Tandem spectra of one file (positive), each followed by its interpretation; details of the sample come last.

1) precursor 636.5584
(55.055,13.2) = C4H7+
(57.035,9.4) = C3H5O+
(57.071,14.7) = C4H9+
(59.061,6.3)
(67.055,43.1) = C5H7+
(69.071,38.2) = C5H9+
(71.086,12.6) = C5H11+
(79.055,14.6) = C6H7+
(81.071,64.1) = C6H9+
(83.086,34.2) = C6H11+
(85.102,9.2) = C6H13+
(91.055,7.5) = C7H7+
(91.929,10.0)
(93.071,25.7) = C7H9+
(95.086,66.4) = C7H11+
(97.102,17.7) = C7H13+
(107.086,13.2) = C8H11+
(109.102,30.9) = C8H13+
(111.117,6.1) = C8H15+
(119.086,5.9) = C9H11+
(121.102,24.1) = C9H13+
(123.117,13.4) = C9H15+
(133.102,8.4) = C10H13+
(135.118,14.3) = C10H15+
(149.133,7.8) = C11H17+
(263.238,8.2) = C18H31O+
(313.275,21.9) = C19H37O3+
(337.275,79.6) = C21H37O3+
(338.279,9.5)
(339.290,100.0) = C21H39O3+
(340.294,11.3)
(341.306,5.7) = C21H41O3+
(363.292,12.3) = C23H39O3+
(601.521,89.4) = C39H69O4+ loss of H2O + NH3
(602.524,24.2)
(619.529,7.8) = C39H71O5+ loss of NH3
Result: Head-group and chain ions give diacylglycerol: DG 18:1_18:2, C39H70O5, [M+NH4]+. Elutes at 13.7 min.

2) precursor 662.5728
(55.055,6.8) = C4H7+
(57.071,32.2) = C4H9+
(59.061,11.5)
(67.055,34.6) = C5H7+
(69.071,26.5) = C5H9+
(79.055,20.6) = C6H7+
(81.071,42.1) = C6H9+
(83.086,26.8) = C6H11+
(85.102,6.2) = C6H13+
(91.932,20.7)
(93.071,24.4) = C7H9+
(95.086,38.0) = C7H11+
(97.102,5.7) = C7H13+
(105.070,11.0) = C8H9+
(107.086,16.2) = C8H11+
(109.102,22.2) = C8H13+
(121.102,19.3) = C9H13+
(133.102,5.5) = C10H13+
(135.117,5.2) = C10H15+
(147.117,7.0) = C11H15+
(149.133,6.0) = C11H17+
(251.047,11.4)
(289.254,17.0) = C20H33O+
(327.079,75.1)
(337.274,14.6) = C21H37O3+
(339.290,49.7) = C21H39O3+
(363.290,35.9) = C23H39O3+
(365.307,11.0) = C23H41O3+
(383.141,61.5)
(439.205,78.3)
(495.268,100.0)
(551.330,36.3)
(607.393,33.3)
(627.536,38.3) = C41H71O4+ loss of H2O + NH3
(628.544,21.9)
(645.547,6.7) = C41H73O5+ loss of NH3
Result: Fragments are those of a diacylglycerol. Mass fits DG 18:1_20:3, C41H72O5, as [M+NH4]+. Elutes at 13.7 min.

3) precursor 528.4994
(55.055,3.7)
(57.071,81.8) = C4H9+
(58.074,2.6)
(59.050,2.7)
(59.061,4.7)
(69.071,4.6) = C5H9+
(70.060,2.2)
(71.086,100.0) = C5H11+
(72.090,2.8)
(78.885,2.7)
(83.050,3.3)
(85.102,70.5) = C6H13+
(88.113,23.4)
(91.928,16.4)
(91.935,10.8)
(99.118,9.1) = C7H15+
(101.060,30.3) = C5H9O2+
(111.045,37.5) = C6H7O2+
(113.133,10.3) = C8H17+
(125.133,2.6)
(129.055,44.5) = C6H9O3+
(147.065,34.1) = C6H11O4+
(311.259,42.2)
(312.262,10.4)
(329.270,14.4) = C19H37O4+
(469.328,3.1)
(511.473,19.9) = C32H63O4+ loss of NH3
Result: The ion is C32H66NO4+. Class: Fatty Acyls. Estimated probability 1.00. Elutes at 13.7 min.

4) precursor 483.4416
(51.076,4.1)
(55.055,5.0) = C4H7+
(57.071,100.0) = C4H9+
(59.061,7.8)
(71.086,73.2) = C5H11+
(83.050,5.6) = C5H7O+
(85.102,73.3) = C6H13+
(86.106,5.5)
(88.113,7.8)
(91.930,7.6)
(99.117,6.8) = C7H15+
(101.061,49.5) = C5H9O2+
(111.045,54.5) = C6H7O2+
(113.132,5.9) = C8H17+
(117.037,48.9)
(129.055,45.7) = C6H9O3+
(147.066,48.5) = C6H11O4+
(167.908,4.8)
(297.244,27.6) = C18H33O3+
(366.695,6.0)
(390.268,5.5)
Result: Likely formula C30H58O4 ([M+H]+, ion C30H59O4+). Class: Fatty Acyls. Estimated probability 0.97. Elutes at 13.7 min.
Ranked candidates for C30H58O4 [M+H]+: bis(10-methylundecyl) hexanedioate, CC(C)CCCCCCCCCOC(=O)CCCCC(=O)OCCCCCCCCCC(C)C, p=24%; didodecyl hexanedioate, CCCCCCCCCCCCOC(=O)CCCCC(=O)OCCCCCCCCCCCC, p=9%; bis(2-ethyldecyl) hexanedioate, CCCCCCCCC(CC)COC(=O)CCCCC(=O)OCC(CC)CCCCCCCC, p=5%; bis(2-butyloctyl) hexanedioate, CCCCCCC(CCCC)COC(=O)CCCCC(=O)OCC(CCCC)CCCCCC, p=4%; not listed, p=58%

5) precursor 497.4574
(55.055,7.3) = C4H7+
(57.071,93.8) = C4H9+
(58.074,2.4)
(59.050,2.8)
(59.061,4.4)
(71.086,100.0) = C5H11+
(72.090,2.5)
(83.050,9.4) = C5H7O+
(85.102,65.7) = C6H13+
(89.060,2.5)
(91.931,9.7)
(99.118,12.2) = C7H15+
(101.061,47.7) = C5H9O2+
(104.107,2.3)
(111.045,49.1) = C6H7O2+
(113.133,2.7)
(129.055,49.0) = C6H9O3+
(147.066,47.2) = C6H11O4+
(184.073,2.8)
(268.288,2.0)
(297.243,20.3) = C18H33O3+
(311.260,16.3) = C19H35O3+
(315.253,2.6)
(352.133,2.2)
(412.783,2.4)
Result: The ion is C31H61O4+. Class: Fatty Acyls. Estimated probability 0.99. Elutes at 13.7 min.

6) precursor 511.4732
(55.055,3.8)
(57.071,79.4) = C4H9+
(71.086,100.0) = C5H11+
(73.029,2.6)
(83.050,7.2) = C5H7O+
(83.086,2.9)
(85.102,68.3) = C6H13+
(88.113,2.0)
(89.060,3.1)
(91.929,12.6)
(91.935,3.2)
(99.117,10.8) = C7H15+
(101.061,44.8) = C5H9O2+
(111.045,37.3) = C6H7O2+
(113.133,4.2) = C8H17+
(127.148,3.5)
(129.055,46.2) = C6H9O3+
(147.066,25.7) = C6H11O4+
(311.259,22.3) = C19H35O3+
(312.262,3.6)
(327.401,2.1)
(329.271,8.4) = C19H37O4+
(470.334,4.1)
Result: The ion is C32H63O4+. Class: Fatty Acyls. Estimated probability 0.99. Elutes at 13.7 min.

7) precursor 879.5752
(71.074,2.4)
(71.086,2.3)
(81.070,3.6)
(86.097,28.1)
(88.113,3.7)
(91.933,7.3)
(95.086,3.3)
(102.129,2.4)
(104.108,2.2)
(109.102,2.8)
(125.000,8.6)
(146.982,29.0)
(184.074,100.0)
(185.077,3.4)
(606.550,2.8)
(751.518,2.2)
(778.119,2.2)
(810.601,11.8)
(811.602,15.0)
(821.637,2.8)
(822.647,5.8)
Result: Not annotated. Elutes at 13.7 min.

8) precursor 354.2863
(59.050,21.9) = C3H7O+
(87.045,11.6) = C4H7O2+
(89.061,3.0)
(101.097,3.5)
(103.076,100.0) = C5H11O2+
(104.079,3.4)
(119.071,3.2)
(163.133,3.2)
(175.133,5.7) = C9H19O3+
Result: Likely formula C17H36O6 ([M+NH4]+, ion C17H40NO6+). Class: Organooxygen compounds. Estimated probability 0.95. Elutes at 13.8 min.
Ranked candidates for C17H36O6 [M+NH4]+: CCCCOCCOCCOCOCCOCCOCCCC, p=42%; not listed, p=58%

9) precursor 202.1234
(91.930,0.9)
(102.092,0.9)
(145.089,1.0)
(173.084,1.7)
(174.092,39.9) = C11H12NO+ loss of C2H4
(175.096,3.4)
(202.123,100.0) = precursor
Result: The ion is C13H16NO+. Estimated probability 1.00. Elutes at 13.8 min.

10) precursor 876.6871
(86.097,20.0) = C5H12N+
(88.113,2.9)
(104.108,2.2)
(125.000,10.1) = C2H6O4P+
(146.982,2.6)
(184.074,100.0)
(185.078,3.9)
(876.689,8.3) = precursor
Result: Lipid PC O-44:6 (C52H94NO7P, [M+H]+); chains and positions are not fixed. Estimated probability 0.98. Elutes at 13.8 min.

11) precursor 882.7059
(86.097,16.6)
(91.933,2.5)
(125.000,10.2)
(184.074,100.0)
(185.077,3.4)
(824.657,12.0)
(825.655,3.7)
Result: No annotation. Elutes at 13.9 min.

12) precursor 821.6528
(59.061,13.2) = C2H7N2+
(60.082,2.1)
(67.055,2.2)
(69.071,2.2)
(70.955,2.6)
(71.074,7.9)
(81.071,2.1)
(86.097,64.4) = C5H12N+
(87.101,3.8)
(88.113,3.1)
(91.930,6.2)
(95.086,4.6) = C7H11+
(104.108,3.4)
(125.000,10.9)
(146.982,44.4)
(184.074,100.0)
(185.078,3.9)
(236.150,3.3)
(337.276,3.5)
(598.596,2.1)
(638.586,66.7)
(639.589,26.3)
(762.579,33.8) = C43H82NNaO6P+ loss of C3H9N
(763.586,11.5)
(764.645,4.6)
(821.653,88.0) = precursor
Result: The ion is C46H91N2NaO6P+. Class: Sphingolipids. Estimated probability 0.94. Elutes at 13.9 min.

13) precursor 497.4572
(55.055,3.8)
(57.071,83.2) = C4H9+
(59.061,12.1)
(69.071,3.3)
(71.086,100.0) = C5H11+
(73.029,3.0)
(83.050,9.8) = C5H7O+
(85.102,59.5) = C6H13+
(86.106,2.0)
(87.045,3.1)
(88.113,2.8)
(89.061,2.9)
(91.928,7.4)
(91.934,3.8)
(97.102,2.7)
(99.117,10.5) = C7H15+
(101.061,44.0) = C5H9O2+
(111.045,41.2) = C6H7O2+
(113.133,7.4) = C8H17+
(127.149,2.4)
(129.055,49.8) = C6H9O3+
(147.066,37.0) = C6H11O4+
(297.244,21.2) = C18H33O3+
(311.259,16.7) = C19H35O3+
Result: The ion is C31H61O4+. Class: Fatty Acyls. Estimated probability 0.98. Elutes at 13.9 min.

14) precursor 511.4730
(55.055,8.7) = C4H7+
(57.071,77.4) = C4H9+
(59.061,3.9)
(71.086,100.0) = C5H11+
(72.090,2.2)
(73.029,4.2) = C3H5O2+
(83.050,7.2) = C5H7O+
(83.086,2.1)
(85.102,78.1) = C6H13+
(89.060,3.6)
(91.932,2.1)
(97.102,2.1)
(99.117,9.6) = C7H15+
(101.061,37.2) = C5H9O2+
(111.045,37.0) = C6H7O2+
(113.133,9.5) = C8H17+
(125.133,2.1)
(127.148,2.7)
(129.055,41.4) = C6H9O3+
(147.066,31.9) = C6H11O4+
(311.259,26.4) = C19H35O3+
(329.269,3.9)
(469.330,8.9)
(470.334,10.6)
Result: The ion is C32H63O4+. Class: Fatty Acyls. Estimated probability 0.99. Elutes at 13.9 min.

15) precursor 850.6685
(59.061,3.0)
(60.082,3.6)
(86.097,19.9) = C5H12N+
(104.108,2.1)
(125.000,11.6) = C2H6O4P+
(184.074,100.0)
(185.078,3.2)
(850.670,8.4) = precursor
Result: Level 3: PC O-42:5 | C50H92NO7P | [M+H]+. Elutes at 13.9 min.

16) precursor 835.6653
(59.061,37.2) = C2H7N2+
(67.055,2.0)
(71.074,11.4)
(79.055,2.4)
(86.097,75.0) = C5H12N+
(87.101,2.1)
(88.113,7.9) = C5H14N+
(91.932,7.9)
(125.000,2.5)
(146.982,67.2)
(184.074,28.4)
(612.608,6.9)
(652.491,2.4)
(652.602,100.0)
(653.605,31.3)
(776.596,43.9) = C44H84NNaO6P+ loss of C3H9N
(777.606,10.2)
(835.669,98.4) = precursor
Result: The ion is C47H93N2NaO6P+. Class: Sphingolipids. Estimated probability 0.99. Elutes at 13.9 min.

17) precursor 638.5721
(55.055,9.3) = C4H7+
(57.034,4.6) = C3H5O+
(57.071,6.5) = C4H9+
(59.061,2.2)
(67.055,17.6) = C5H7+
(67.060,4.8)
(69.071,32.2) = C5H9+
(71.086,5.4) = C5H11+
(79.055,5.7) = C6H7+
(81.071,25.7) = C6H9+
(83.086,27.9) = C6H11+
(85.102,3.2)
(93.071,12.7) = C7H9+
(95.086,30.3) = C7H11+
(97.066,3.1)
(97.102,20.0) = C7H13+
(107.086,7.9) = C8H11+
(109.102,15.3) = C8H13+
(111.117,6.6) = C8H15+
(121.102,15.8) = C9H13+
(123.117,4.3) = C9H15+
(135.117,12.5) = C10H15+
(137.132,2.0)
(149.133,6.6) = C11H17+
(163.148,2.4)
(247.243,3.5)
(265.253,6.4) = C18H33O+
(339.290,100.0) = C21H39O3+
(340.294,14.8)
(603.537,90.0) = C39H71O4+ loss of H2O + NH3
(604.540,24.5)
Result: diacylglycerol; DG 18:1_18:1; C39H72O5; [M+NH4]+. Elutes at 14.0 min.

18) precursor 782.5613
(57.071,3.0)
(59.061,6.2)
(60.082,3.3)
(67.055,2.1)
(69.071,2.7)
(71.086,4.5) = C5H11+
(81.071,4.1) = C6H9+
(85.102,2.1)
(86.097,24.7) = C5H12N+
(88.113,2.1)
(91.932,2.5)
(95.086,4.4) = C7H11+
(125.000,9.3)
(146.982,9.4) = C2H5NaO4P+
(184.074,100.0)
(185.078,3.6)
(236.238,2.0)
(264.269,6.1)
(367.339,2.9)
(641.586,3.3)
(782.566,11.0) = precursor
Result: The ion is C42H82NNaO8P+. Class: Glycerophospholipids. Estimated probability 0.95. Elutes at 14.0 min.

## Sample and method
Sample origin: Homo sapiens
Mass spectrometer: Q-Exactive
Preparation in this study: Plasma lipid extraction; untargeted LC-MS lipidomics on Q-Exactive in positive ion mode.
Method: positive mode LC-MS, Q-Exactive
Clinical group: normal control
Material: plasma
Study: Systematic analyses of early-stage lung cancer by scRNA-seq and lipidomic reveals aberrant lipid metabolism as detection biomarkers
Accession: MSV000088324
